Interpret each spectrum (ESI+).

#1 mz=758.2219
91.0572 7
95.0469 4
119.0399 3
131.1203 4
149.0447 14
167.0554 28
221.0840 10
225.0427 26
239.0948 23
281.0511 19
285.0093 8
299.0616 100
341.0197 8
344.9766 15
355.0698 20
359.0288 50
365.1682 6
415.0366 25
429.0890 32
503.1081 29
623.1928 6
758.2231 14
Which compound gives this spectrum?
Unknown. RT = 906 s

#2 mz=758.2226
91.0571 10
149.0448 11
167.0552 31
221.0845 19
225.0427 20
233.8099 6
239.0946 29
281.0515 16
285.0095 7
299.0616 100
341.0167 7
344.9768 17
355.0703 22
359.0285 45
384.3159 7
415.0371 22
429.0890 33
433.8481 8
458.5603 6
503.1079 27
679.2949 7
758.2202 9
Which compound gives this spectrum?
No confident match or formula. RT = 923 s

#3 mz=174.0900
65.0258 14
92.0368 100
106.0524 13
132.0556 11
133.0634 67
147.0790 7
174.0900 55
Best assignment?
Unassigned. RT = 817 s

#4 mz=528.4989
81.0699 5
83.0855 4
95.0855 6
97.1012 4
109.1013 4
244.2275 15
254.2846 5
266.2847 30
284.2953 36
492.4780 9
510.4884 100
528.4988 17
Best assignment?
Peaks explained: 510.4884 C32H64NO3+, 254.2846 C17H36N+, 244.2275 C14H30NO2+, 109.1013 C8H13+, 95.0855 C7H11+, 81.0699 C6H9+. Ion C32H66NO4+, likely [M+H]+ of C32H65NO4; structure open. Likely class: Sphingolipids. RT = 840 s

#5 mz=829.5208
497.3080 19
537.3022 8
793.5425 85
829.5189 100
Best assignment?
Unassigned. RT = 823 s

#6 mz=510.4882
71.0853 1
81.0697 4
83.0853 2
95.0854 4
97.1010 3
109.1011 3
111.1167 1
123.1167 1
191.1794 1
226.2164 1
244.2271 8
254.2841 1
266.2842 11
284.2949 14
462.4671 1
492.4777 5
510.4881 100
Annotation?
The ion is C32H64NO3+. Likely class: Sphingolipids. RT = 835 s

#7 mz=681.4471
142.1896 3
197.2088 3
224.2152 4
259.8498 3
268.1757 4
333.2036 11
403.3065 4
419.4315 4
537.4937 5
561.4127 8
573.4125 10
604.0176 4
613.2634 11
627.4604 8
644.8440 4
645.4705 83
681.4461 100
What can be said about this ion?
Not annotated. RT = 819 s

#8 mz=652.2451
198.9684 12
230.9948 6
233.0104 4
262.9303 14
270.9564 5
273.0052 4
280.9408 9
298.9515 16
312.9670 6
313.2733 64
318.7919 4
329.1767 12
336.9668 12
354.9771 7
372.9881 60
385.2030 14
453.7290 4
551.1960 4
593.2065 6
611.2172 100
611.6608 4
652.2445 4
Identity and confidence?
Unknown. RT = 851 s

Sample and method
Mass spectrometer: Orbitrap Fusion Lumos
Preparation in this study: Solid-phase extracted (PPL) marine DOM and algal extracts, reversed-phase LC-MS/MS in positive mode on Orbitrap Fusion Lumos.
Material: algal extract
Method: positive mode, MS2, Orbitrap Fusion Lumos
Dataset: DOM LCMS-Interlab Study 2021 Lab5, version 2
